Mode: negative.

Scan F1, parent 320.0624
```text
m/z=240.0482; intensity=261
m/z=196.0582; intensity=217
m/z=172.0626; intensity=727; label=C7H10NO4-
m/z=146.0502; intensity=214
m/z=128.0364; intensity=1242
m/z=111.0079; intensity=814; label=C5H3O3-
m/z=110.0241; intensity=10000; label=C5H4NO2-
m/z=86.0255; intensity=587; label=C3H4NO2-
```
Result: Ion C11H14NO10-, likely [M-H]- of C11H15NO10; structure open. Class: Carboxylic acids and derivatives. (p = 1.00). RT = 482 s.
Possible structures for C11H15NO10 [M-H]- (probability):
O=C(O)CCC(NC(=O)CC(O)(CC(=O)O)C(=O)O)C(=O)O (47%)
O=C(O)CCC(NC(=O)C(O)(CC(=O)O)CC(=O)O)C(=O)O (30%)
not listed (23%)

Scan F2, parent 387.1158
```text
m/z=289.1364; intensity=267
m/z=271.1217; intensity=201
m/z=253.1138; intensity=267
m/z=199.1098; intensity=1743
m/z=191.0189; intensity=334
m/z=158.9256; intensity=201
m/z=126.0536; intensity=621
m/z=96.9694; intensity=10000; label=H2O4P-
m/z=78.9581; intensity=5225; label=O3P-
```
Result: Ion C12H24N2O10P-, likely [M-H]- of C12H25N2O10P; structure open. (p = 0.96). RT = 485 s

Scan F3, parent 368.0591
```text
m/z=249.0459; intensity=1129
m/z=231.0407; intensity=1129
m/z=215.0710; intensity=1129; label=C5H15N2O5S-
m/z=185.0459; intensity=1129
m/z=185.0249; intensity=1129
m/z=179.0438; intensity=1129
m/z=171.0797; intensity=5645
m/z=169.0695; intensity=1129; label=C9H13OS-
m/z=169.0567; intensity=2258
m/z=153.0658; intensity=1129; label=C7H9N2O2-
m/z=151.9916; intensity=1129
m/z=151.9830; intensity=2258; label=C2H2NO7-
m/z=128.0348; intensity=10000; label=C5H6NO3-
m/z=127.0826; intensity=1129
m/z=120.0190; intensity=2258
m/z=120.0083; intensity=3386
m/z=96.9693; intensity=1129
m/z=86.0254; intensity=3386; label=C3H4NO2-
m/z=78.9593; intensity=1129
m/z=74.0065; intensity=6504; label=C2H4NS-
```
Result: Composition C11H18N3O7S2-; not identified further. Class: Carboxylic acids and derivatives. (p = 1.00). RT = 486 s

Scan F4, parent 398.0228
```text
m/z=300.0489; intensity=10000; label=C8H15NO9P- (H3PO4 lost)
m/z=282.0293; intensity=987
m/z=274.1028; intensity=987
m/z=243.0662; intensity=987
m/z=239.0629; intensity=987
m/z=202.9367; intensity=5254
m/z=201.9351; intensity=1481
m/z=199.0779; intensity=493
m/z=199.0026; intensity=1974; label=C4H8O7P-
m/z=176.9330; intensity=1974
m/z=167.0439; intensity=493
m/z=158.9202; intensity=493
m/z=155.0751; intensity=493
m/z=145.0601; intensity=1481
m/z=143.0414; intensity=493
m/z=138.9835; intensity=493
m/z=138.9769; intensity=987
m/z=132.0340; intensity=987
m/z=128.0364; intensity=1974; label=C5H6NO3-
m/z=127.0525; intensity=987; label=C3H12O3P-
m/z=96.9679; intensity=7085
m/z=78.9593; intensity=8872; label=O3P-
```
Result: Composition C8H18NO13P2-; not identified further. (p = 0.96). RT = 486 s

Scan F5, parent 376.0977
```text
m/z=358.0934; intensity=742
m/z=243.0641; intensity=1237
m/z=242.0793; intensity=990
m/z=226.0341; intensity=742; label=C9H8NO6-
m/z=212.0178; intensity=742
m/z=199.0681; intensity=742
m/z=168.0388; intensity=742
m/z=168.0243; intensity=742
m/z=146.0434; intensity=742
m/z=145.0635; intensity=10000
m/z=132.0292; intensity=3018; label=C4H6NO4-
m/z=131.0446; intensity=990
m/z=128.0396; intensity=2045
m/z=127.0509; intensity=6436; label=C5H7N2O2-
m/z=124.0392; intensity=742; label=C6H6NO2-
m/z=115.0034; intensity=2122; label=C4H3O4-
m/z=114.0171; intensity=742
m/z=109.0374; intensity=742
m/z=101.0730; intensity=990; label=C4H9N2O-
m/z=96.0087; intensity=1774; label=C4H2NO2-
m/z=88.0428; intensity=742
m/z=71.0118; intensity=742
```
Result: Ion C13H18N3O10-, likely [M-H]- of C13H19N3O10; structure open. Class: Carboxylic acids and derivatives. (p = 0.94). RT = 488 s.
Possible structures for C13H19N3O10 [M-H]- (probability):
Glu-Asp-Asp, NC(CCC(=O)O)C(=O)NC(CC(=O)O)C(=O)NC(CC(=O)O)C(=O)O (19%)
NC(CCC(=O)NC(CC(=O)O)C(=O)NC(CC(=O)O)C(=O)O)C(=O)O (in silico) (16%)
not listed (65%)

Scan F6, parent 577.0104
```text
m/z=577.0142; intensity=733; label=C15H19N2O18P2- precursor
m/z=565.0406; intensity=491
m/z=533.0186; intensity=340
m/z=402.9974; intensity=10000
m/z=384.9839; intensity=1017
m/z=352.9641; intensity=732
m/z=323.0284; intensity=1714
m/z=305.0201; intensity=619
m/z=254.9929; intensity=520
m/z=176.9330; intensity=1249
m/z=158.9273; intensity=778
m/z=111.0198; intensity=634; label=C4H3N2O2-
m/z=96.9680; intensity=201
m/z=78.9594; intensity=347
```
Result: Ion C15H19N2O18P2-, likely [M-H]- of C15H20N2O18P2; structure open. Class: Pyrimidine nucleotides. (p = 0.97). RT = 489 s.
Possible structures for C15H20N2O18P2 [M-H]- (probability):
O=C(O)C1OC(OP(=O)(O)OP(=O)(O)OCC2OC(n3ccc(=O)[nH]c3=O)C(O)C2O)C(O)C(O)C1=O (in silico) (15%)
not listed (85%)

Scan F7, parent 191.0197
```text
m/z=111.0094; intensity=10000; label=C5H3O3- (CH4O4 lost)
m/z=87.0083; intensity=9888; label=C3H3O3-
m/z=85.0287; intensity=3926; label=C4H5O2-
m/z=67.0188; intensity=2411; label=C4H3O-
m/z=57.0339; intensity=1957; label=C3H5O-
m/z=43.0177; intensity=477
m/z=41.0411; intensity=237
m/z=41.0033; intensity=214; label=C2HO-
```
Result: Citric acid, C6H8O7, [M-H]-, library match (level 2). SMILES O=C(O)CC(O)(CC(=O)O)C(=O)O Regioisomers cannot be ruled out by MS2. Compound class: Organic acids and derivatives > Carboxylic acids and derivatives. RT = 491 s

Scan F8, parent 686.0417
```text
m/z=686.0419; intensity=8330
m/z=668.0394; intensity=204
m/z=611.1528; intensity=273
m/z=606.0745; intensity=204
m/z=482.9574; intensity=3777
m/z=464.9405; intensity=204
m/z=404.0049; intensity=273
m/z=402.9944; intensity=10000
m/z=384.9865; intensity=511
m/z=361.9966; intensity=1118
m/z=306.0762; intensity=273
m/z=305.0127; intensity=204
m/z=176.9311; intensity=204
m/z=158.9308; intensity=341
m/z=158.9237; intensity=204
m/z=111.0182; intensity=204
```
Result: Ion C17H27N3O20P3-, likely [M-H]- of C17H28N3O20P3; structure open. Class: Pyrimidine nucleotides. (p = 0.96). RT = 491 s.
Possible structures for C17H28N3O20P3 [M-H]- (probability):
CC(=O)NC1C(OP(=O)(O)OP(=O)(O)OCC2OC(n3ccc(=O)[nH]c3=O)C(O)C2O)OC(CO)C(O)C1OP(=O)(O)O (16%)
CC(=O)NC1C(OP(=O)(O)OP(=O)(O)OP(=O)(O)OCC2OC(n3ccc(=O)[nH]c3=O)C(O)C2O)OC(CO)C(O)C1O (in silico) (15%)
CC(=O)NC1C(OP(=O)(O)OP(=O)(O)OCC2OC(n3ccc(=O)[nH]c3=O)C(O)C2O)OC(COP(=O)(O)O)C(O)C1O (6%)
not listed (63%)

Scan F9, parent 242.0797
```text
m/z=168.0388; intensity=300
m/z=122.9897; intensity=250
m/z=78.9593; intensity=9517; label=O3P-
m/z=59.0140; intensity=10000; label=C2H3O2-
```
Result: Composition C7H17NO6P-; not identified further. (p = 0.95). RT = 492 s.
Possible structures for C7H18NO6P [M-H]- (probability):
CN(C)CCOP(=O)(O)OCC(O)CO (10%)
not listed (90%)

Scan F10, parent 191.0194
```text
m/z=111.0078; intensity=10000; label=C5H3O3- (CH4O4 lost)
m/z=87.0082; intensity=9077; label=C3H3O3-
m/z=85.0300; intensity=3877; label=C4H5O2-
m/z=67.0199; intensity=2944; label=C4H3O-
m/z=59.0129; intensity=203
m/z=57.0339; intensity=1833; label=C3H5O-
m/z=43.0186; intensity=698
m/z=41.0024; intensity=333; label=C2HO-
```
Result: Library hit: Citric acid; C6H8O7; [M-H]-; O=C(O)CC(O)(CC(=O)O)C(=O)O. Isomers are not excluded. Class: Carboxylic acids and derivatives. RT = 493 s

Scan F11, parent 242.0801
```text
m/z=168.0443; intensity=457
m/z=122.9804; intensity=217
m/z=78.9581; intensity=8896; label=O3P-
m/z=59.0140; intensity=10000; label=C2H3O2-
```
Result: Composition C7H17NO6P-; not identified further. (p = 0.95). RT = 494 s.
Possible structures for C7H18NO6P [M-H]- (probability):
CN(C)CCOP(=O)(O)OCC(O)CO (10%)
not listed (90%)

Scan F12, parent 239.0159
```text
m/z=223.0273; intensity=687
m/z=158.9254; intensity=2062
m/z=120.0128; intensity=2062; label=C3H6NO2S-
m/z=117.9956; intensity=687; label=C3H4NO2S-
m/z=86.0241; intensity=1375; label=C3H4NO2-
m/z=78.9568; intensity=1375
m/z=74.9888; intensity=687
m/z=74.0101; intensity=10000
m/z=71.9932; intensity=687
m/z=64.9529; intensity=2749; label=HS2-
```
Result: Cystine, C6H12N2O4S2, [M-H]-, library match (level 2). SMILES NC(CSSCC(N)C(=O)O)C(=O)O A positional isomer or stereoisomer could give the same spectrum. Belongs to Organic acids and derivatives / Carboxylic acids and derivatives. RT = 498 s

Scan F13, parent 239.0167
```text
m/z=158.9396; intensity=1743
m/z=158.9289; intensity=1743
m/z=151.9794; intensity=581
m/z=122.9678; intensity=581
m/z=120.0128; intensity=3569; label=C3H6NO2S-
m/z=86.0280; intensity=2324
m/z=78.9668; intensity=581
m/z=78.9593; intensity=1162
m/z=74.0076; intensity=10000; label=C2H4NS-
m/z=71.9967; intensity=1743
m/z=64.9517; intensity=2324; label=HS2-
```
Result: Level 3: C6H12N2O4S2 | [M-H]- | Cystine or isomer | NC(CSSCC(N)C(=O)O)C(=O)O. Belongs to Carboxylic acids and derivatives. RT = 499 s

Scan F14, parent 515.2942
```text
m/z=515.2897; intensity=10000; label=C21H39N8O7- precursor
m/z=497.2785; intensity=440
m/z=418.1718; intensity=280
m/z=401.2723; intensity=560
m/z=400.2597; intensity=5601
m/z=383.2621; intensity=280; label=C14H35N6O6-
m/z=382.2505; intensity=2561
m/z=322.8462; intensity=280
m/z=287.0539; intensity=280
m/z=272.0847; intensity=280
m/z=241.1267; intensity=280
m/z=215.1553; intensity=440; label=C14H19N2-
m/z=201.1350; intensity=280; label=C8H17N4O2-
m/z=189.0679; intensity=440; label=C10H9N2O2-
m/z=166.0971; intensity=440
m/z=144.1188; intensity=280
m/z=131.0428; intensity=560
m/z=128.0362; intensity=280; label=C5H6NO3-
m/z=114.0184; intensity=1200
m/z=113.0348; intensity=280; label=C4H5N2O2-
m/z=78.9580; intensity=280
m/z=70.0323; intensity=280
```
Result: Ion C21H39N8O7-, likely [M-H]- of C21H40N8O7; structure open. (p = 0.93). RT = 518 s

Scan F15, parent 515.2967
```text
m/z=515.2935; intensity=10000; label=C21H39N8O7- precursor
m/z=497.2853; intensity=232; label=C21H37N8O6- (H2O lost)
m/z=471.2944; intensity=232
m/z=401.2615; intensity=232; label=C16H33N8O4-
m/z=400.2657; intensity=5117; label=C17H34N7O4-
m/z=382.2509; intensity=1600
m/z=272.1800; intensity=232
m/z=272.0942; intensity=147
m/z=259.1494; intensity=147
m/z=254.1610; intensity=147
m/z=241.1313; intensity=147
m/z=215.1535; intensity=632; label=C14H19N2-
m/z=201.1312; intensity=147
m/z=183.1204; intensity=147
m/z=167.0875; intensity=147
m/z=166.0991; intensity=379; label=C8H12N3O-
m/z=144.1105; intensity=147
m/z=131.0446; intensity=505
m/z=114.0200; intensity=1516; label=C4H4NO3-
m/z=113.0379; intensity=147
m/z=96.0101; intensity=147
m/z=78.9593; intensity=147
```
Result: Composition C21H39N8O7-; not identified further. (p = 0.97). RT = 520 s

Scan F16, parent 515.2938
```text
m/z=515.2932; intensity=10000; label=C21H39N8O7- precursor
m/z=513.6710; intensity=178
m/z=497.2631; intensity=344
m/z=471.2911; intensity=140
m/z=401.2641; intensity=229
m/z=400.2655; intensity=4854; label=C17H34N7O4-
m/z=399.0239; intensity=140
m/z=382.2507; intensity=1248
m/z=362.1034; intensity=178
m/z=272.1729; intensity=140
m/z=259.1425; intensity=178
m/z=215.1513; intensity=293; label=C9H19N4O2-
m/z=201.1291; intensity=229; label=C14H17O-
m/z=166.0936; intensity=178
m/z=131.0477; intensity=790
m/z=114.0185; intensity=841
m/z=113.0319; intensity=178
m/z=96.0059; intensity=140
```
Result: Ion C21H39N8O7-, likely [M-H]- of C21H40N8O7; structure open. (p = 0.94). RT = 525 s

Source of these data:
Organism: Homo sapiens
Mass spectrometer: ABI Sciex 6600 TripleTOF
Study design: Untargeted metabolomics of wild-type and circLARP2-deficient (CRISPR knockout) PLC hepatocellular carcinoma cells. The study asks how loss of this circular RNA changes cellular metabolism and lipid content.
Material: Cultured cells
Strain: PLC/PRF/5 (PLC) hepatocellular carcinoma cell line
Genotype: wild type
Sample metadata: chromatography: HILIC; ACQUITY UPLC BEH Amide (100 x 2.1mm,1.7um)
Data set: A Mammalian Conserved Circular RNA CircLARP2 Regulates Hepatocellular Carcinoma Metastasis and Lipid Metabolism (Part 1)
